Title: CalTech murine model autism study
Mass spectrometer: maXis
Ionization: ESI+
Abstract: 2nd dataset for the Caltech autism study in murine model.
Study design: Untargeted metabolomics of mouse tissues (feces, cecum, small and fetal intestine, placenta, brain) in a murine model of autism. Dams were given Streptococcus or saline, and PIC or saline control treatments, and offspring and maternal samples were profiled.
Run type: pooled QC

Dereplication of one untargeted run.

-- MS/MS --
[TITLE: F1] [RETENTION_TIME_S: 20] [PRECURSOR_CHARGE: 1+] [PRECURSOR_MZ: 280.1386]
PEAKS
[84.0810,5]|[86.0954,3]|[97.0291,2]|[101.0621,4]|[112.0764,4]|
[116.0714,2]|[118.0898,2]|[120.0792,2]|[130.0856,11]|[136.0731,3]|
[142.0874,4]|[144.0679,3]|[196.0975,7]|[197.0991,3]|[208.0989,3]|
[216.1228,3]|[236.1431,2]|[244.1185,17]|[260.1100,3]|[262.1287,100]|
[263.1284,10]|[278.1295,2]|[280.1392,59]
C11H22NO7+; most likely C11H21NO7 as [M+H]+. No structure assigned.
Candidates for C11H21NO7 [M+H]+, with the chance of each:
CC(C)C(NCC(=O)C(O)C(O)C(O)CO)C(=O)O: 0.10
N-(1-Deoxy-1-fructosyl)valine, CC(C)C(NCC1(O)OC(CO)C(O)C1O)C(=O)O: 0.08
N-(1-deoxy-fructopyranos-1-yl)-valine betaine, CC(C)C(NCC1(O)OCC(O)C(O)C1O)C(=O)O: 0.08
not listed: 0.74
Assigned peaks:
84.0810 C5H10N+
130.0856 C6H12NO2+
196.0975 C10H14NO3+ (loss of CH8O4)
244.1185 C11H18NO5+ (loss of 2 H2O)
262.1287 C11H20NO6+ (loss of H2O)
280.1392 precursor

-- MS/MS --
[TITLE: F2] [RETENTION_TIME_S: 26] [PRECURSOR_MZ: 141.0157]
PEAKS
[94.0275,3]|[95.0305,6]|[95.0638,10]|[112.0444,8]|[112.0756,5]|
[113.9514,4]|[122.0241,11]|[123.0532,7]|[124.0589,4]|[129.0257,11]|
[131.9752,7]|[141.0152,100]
Unassigned.

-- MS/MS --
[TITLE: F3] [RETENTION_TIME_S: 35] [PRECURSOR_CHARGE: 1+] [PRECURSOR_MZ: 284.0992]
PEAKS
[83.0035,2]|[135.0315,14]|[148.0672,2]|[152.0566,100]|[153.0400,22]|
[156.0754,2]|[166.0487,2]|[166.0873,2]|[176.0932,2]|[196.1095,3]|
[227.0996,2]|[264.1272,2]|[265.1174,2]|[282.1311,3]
C10H14N5O5+; most likely C10H13N5O5 as [M+H]+. No structure assigned. Class: Purine nucleosides.
Candidates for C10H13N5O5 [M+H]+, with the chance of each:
Guanosine, Nc1nc2c(ncn2C2OC(CO)C(O)C2O)c(=O)[nH]1: 0.41
not listed: 0.59
Assigned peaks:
135.0315 C7H5NO2+•
152.0566 C5H6N5O+
153.0400 C5H5N4O2+

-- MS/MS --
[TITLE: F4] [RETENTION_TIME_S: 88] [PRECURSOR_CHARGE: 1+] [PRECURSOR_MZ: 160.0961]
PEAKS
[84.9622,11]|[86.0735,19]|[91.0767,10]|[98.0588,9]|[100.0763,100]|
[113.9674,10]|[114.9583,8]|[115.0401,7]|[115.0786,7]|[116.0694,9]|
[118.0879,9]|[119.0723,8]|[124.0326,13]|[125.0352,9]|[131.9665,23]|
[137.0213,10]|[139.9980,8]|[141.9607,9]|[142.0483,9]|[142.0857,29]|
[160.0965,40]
Ion formula C7H14NO3+; adduct and structure open.
Candidates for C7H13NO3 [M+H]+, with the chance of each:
C2:0 N-Acyl 5-aminovaleric acid, CC(=O)NCCCCC(=O)O: 0.43
not listed: 0.57
Assigned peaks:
100.0763 C5H10NO+ (loss of C2H4O2)
142.0857 C7H12NO2+ (loss of H2O)
160.0965 precursor

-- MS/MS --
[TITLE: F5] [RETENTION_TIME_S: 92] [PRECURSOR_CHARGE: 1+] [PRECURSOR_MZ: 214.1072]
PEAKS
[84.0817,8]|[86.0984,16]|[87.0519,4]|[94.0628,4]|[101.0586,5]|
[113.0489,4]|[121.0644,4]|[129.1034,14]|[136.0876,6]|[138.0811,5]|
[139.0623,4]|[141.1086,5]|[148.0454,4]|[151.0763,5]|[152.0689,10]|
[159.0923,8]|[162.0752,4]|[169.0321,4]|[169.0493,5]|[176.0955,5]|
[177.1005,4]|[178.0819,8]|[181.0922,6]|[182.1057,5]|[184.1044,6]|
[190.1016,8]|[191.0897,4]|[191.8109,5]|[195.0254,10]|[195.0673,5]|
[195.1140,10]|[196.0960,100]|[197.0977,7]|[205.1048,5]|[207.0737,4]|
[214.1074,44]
Ion formula C10H16NO4+; adduct and structure open.
Assigned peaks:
84.0817 C5H10N+
151.0763 C9H11O2+ (loss of CH5NO2)
162.0752 C6H12NO4+ (loss of C4H4)
169.0493 C8H9O4+ (loss of C2H7N)
196.0960 C10H14NO3+ (loss of H2O)
214.1074 precursor

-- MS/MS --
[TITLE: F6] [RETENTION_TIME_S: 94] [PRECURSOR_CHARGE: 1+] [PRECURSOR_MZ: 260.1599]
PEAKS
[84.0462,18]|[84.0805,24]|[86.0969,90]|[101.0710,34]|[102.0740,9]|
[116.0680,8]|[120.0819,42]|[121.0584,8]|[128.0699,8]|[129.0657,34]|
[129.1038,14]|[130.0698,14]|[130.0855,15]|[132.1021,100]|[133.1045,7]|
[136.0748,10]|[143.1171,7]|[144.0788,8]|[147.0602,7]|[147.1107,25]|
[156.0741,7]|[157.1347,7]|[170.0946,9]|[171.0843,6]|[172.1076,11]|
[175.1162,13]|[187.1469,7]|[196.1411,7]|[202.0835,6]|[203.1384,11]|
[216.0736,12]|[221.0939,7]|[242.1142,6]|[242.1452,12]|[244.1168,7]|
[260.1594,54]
C11H22N3O4+; most likely C11H21N3O4 as [M+H]+. No structure assigned. Class: Carboxylic acids and derivatives.
Assigned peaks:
84.0805 C5H10N+
86.0969 C5H12N+
101.0710 C4H9N2O+
128.0699 C6H10NO2+
129.0657 C5H9N2O2+
130.0855 C6H12NO2+
132.1021 C6H14NO2+
136.0748 C8H10NO+
143.1171 C7H15N2O+
172.1076 C7H14N3O2+ (loss of C4H8O2)
203.1384 C9H19N2O3+ (loss of C2H3NO)
260.1594 precursor

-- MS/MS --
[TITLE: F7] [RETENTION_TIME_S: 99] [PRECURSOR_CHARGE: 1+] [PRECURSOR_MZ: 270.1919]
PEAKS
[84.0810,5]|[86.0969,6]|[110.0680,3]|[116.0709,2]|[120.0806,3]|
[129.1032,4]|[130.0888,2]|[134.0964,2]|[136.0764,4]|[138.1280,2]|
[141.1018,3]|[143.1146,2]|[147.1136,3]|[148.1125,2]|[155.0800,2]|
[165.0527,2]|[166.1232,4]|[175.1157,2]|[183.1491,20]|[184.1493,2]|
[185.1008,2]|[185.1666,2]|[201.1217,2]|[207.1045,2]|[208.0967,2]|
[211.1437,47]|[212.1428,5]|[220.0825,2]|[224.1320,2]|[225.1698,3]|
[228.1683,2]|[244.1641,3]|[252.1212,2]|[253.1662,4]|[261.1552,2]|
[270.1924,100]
C12H24N5O2+; most likely C12H23N5O2 as [M+H]+. No structure assigned. Class: Carboxylic acids and derivatives.
Candidates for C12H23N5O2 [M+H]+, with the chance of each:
cyclo(L-Leu-Arg), CC(C)CC1NC(=O)C(CCCNC(=N)N)NC1=O: 0.49
CCC(C)C1NC(=O)C(CCCNC(=N)N)NC1=O (in silico): 0.08
not listed: 0.43
Assigned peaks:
84.0810 C5H10N+
86.0969 C5H12N+
120.0806 C8H10N+
129.1032 C6H13N2O+
134.0964 C9H12N+
136.0764 C8H10NO+
138.1280 C9H16N+
141.1018 C7H13N2O+
147.1136 C6H15N2O2+
166.1232 C10H16NO+
183.1491 C10H19N2O+ (loss of C2H5N3O)
211.1437 C11H19N2O2+ (loss of CH5N3)
253.1662 C12H21N4O2+ (loss of NH3)
270.1924 precursor

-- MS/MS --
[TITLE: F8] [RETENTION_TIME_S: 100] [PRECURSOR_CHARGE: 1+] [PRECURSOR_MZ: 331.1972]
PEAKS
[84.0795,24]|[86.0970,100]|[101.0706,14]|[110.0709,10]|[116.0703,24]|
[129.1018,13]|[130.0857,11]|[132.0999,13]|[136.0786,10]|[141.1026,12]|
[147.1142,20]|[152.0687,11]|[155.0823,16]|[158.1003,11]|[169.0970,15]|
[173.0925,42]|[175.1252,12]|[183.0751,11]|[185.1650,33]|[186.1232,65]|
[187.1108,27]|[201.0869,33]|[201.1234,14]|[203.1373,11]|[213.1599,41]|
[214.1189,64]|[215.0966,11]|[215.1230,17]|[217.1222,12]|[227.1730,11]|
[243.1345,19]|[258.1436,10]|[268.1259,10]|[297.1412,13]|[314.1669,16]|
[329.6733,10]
C14H27N4O5+; most likely C14H26N4O5 as [M+H]+. No structure assigned.
Assigned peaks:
86.0970 C5H12N+
101.0706 C4H9N2O+
110.0709 C5H8N3+
116.0703 C5H10NO2+
129.1018 C6H13N2O+
130.0857 C6H12NO2+
141.1026 C7H13N2O+
155.0823 C7H11N2O2+
169.0970 C8H13N2O2+
173.0925 C7H13N2O3+
185.1650 C10H21N2O+
186.1232 C8H16N3O2+
201.0869 C8H13N2O4+
201.1234 C9H17N2O3+
213.1599 C11H21N2O2+
214.1189 C9H16N3O3+
243.1345 C11H19N2O4+ (loss of C3H8N2O)
258.1436 C11H20N3O4+ (loss of C3H7NO)

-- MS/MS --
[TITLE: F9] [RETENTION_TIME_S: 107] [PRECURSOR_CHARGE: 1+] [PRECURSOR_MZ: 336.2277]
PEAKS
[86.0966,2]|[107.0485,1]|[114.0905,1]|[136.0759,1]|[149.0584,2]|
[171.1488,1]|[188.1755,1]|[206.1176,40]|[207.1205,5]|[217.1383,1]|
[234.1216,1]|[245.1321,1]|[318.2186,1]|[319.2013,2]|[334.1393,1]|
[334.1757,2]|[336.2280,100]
C18H30N3O3+; most likely C18H29N3O3 as [M+H]+. No structure assigned.
Candidates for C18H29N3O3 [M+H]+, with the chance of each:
CC(=O)NCCCCNCCCNC(=O)CCc1ccc(O)cc1 (in silico): 0.22
not listed: 0.78
Assigned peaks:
86.0966 C5H12N+
206.1176 C12H16NO2+
319.2013 C18H27N2O3+ (loss of NH3)
336.2280 precursor

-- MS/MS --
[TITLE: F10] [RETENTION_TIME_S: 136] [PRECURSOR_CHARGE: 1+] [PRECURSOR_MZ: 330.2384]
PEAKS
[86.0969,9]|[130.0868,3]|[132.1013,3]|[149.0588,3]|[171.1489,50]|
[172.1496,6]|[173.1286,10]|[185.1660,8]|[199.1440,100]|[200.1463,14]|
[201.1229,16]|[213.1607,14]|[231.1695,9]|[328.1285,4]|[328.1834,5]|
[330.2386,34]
C16H32N3O4+; most likely C16H31N3O4 as [M+H]+. No structure assigned.
Candidates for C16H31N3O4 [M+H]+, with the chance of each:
Val-Val-Ile, CCC(C)C(NC(=O)C(NC(=O)C(N)C(C)C)C(C)C)C(=O)O: 0.16
Val-Val-Leu, CC(C)CC(NC(=O)C(NC(=O)C(N)C(C)C)C(C)C)C(=O)O: 0.12
not listed: 0.72
Assigned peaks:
86.0969 C5H12N+
171.1489 C9H19N2O+
173.1286 C8H17N2O2+
199.1440 C10H19N2O2+
201.1229 C9H17N2O3+
213.1607 C11H21N2O2+
231.1695 C11H23N2O3+ (loss of C5H9NO)
330.2386 precursor

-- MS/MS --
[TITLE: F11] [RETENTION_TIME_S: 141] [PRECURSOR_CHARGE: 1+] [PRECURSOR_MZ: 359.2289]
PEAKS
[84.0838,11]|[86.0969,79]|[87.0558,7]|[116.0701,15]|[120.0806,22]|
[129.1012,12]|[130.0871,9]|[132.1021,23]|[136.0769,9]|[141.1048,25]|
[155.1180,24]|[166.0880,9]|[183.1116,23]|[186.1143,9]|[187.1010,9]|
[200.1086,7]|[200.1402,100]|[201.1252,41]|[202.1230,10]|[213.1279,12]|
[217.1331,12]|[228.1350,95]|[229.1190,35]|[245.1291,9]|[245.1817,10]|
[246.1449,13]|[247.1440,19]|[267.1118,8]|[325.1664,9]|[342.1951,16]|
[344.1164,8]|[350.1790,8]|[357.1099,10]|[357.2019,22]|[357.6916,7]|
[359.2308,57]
C16H31N4O5+; most likely C16H30N4O5 as [M+H]+. No structure assigned.
Assigned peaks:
86.0969 C5H12N+
87.0558 C3H7N2O+
116.0701 C5H10NO2+
120.0806 C8H10N+
130.0871 C6H12NO2+
132.1021 C6H14NO2+
155.1180 C8H15N2O+
200.1402 C9H18N3O2+
202.1230 C13H16NO+
217.1331 C13H17N2O+
228.1350 C10H18N3O3+
229.1190 C10H17N2O4+
245.1291 C14H17N2O2+
246.1449 C10H20N3O4+
247.1440 C14H19N2O2+
359.2308 precursor

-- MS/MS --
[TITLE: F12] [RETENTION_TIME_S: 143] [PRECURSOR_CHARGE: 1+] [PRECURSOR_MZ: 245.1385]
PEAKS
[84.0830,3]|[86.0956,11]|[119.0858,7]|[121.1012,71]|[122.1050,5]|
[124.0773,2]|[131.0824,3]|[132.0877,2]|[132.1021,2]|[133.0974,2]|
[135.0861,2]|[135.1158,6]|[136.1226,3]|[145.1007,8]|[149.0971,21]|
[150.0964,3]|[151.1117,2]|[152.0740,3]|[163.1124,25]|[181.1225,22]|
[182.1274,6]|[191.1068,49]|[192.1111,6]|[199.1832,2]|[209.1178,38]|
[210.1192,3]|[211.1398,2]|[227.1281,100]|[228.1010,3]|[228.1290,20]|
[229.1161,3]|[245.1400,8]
Formula only (level 4): C12H20O5, [M+H]+.
Assigned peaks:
119.0858 C9H11+
121.1012 C9H13+
145.1007 C11H13+
149.0971 C10H13O+ (loss of C2H8O4)
163.1124 C11H15O+ (loss of CH6O4)
181.1225 C11H17O2+ (loss of CH2O2 + H2O)
191.1068 C12H15O2+ (loss of 3 H2O)
209.1178 C12H17O3+ (loss of 2 H2O)
227.1281 C12H19O4+ (loss of H2O)
245.1400 precursor
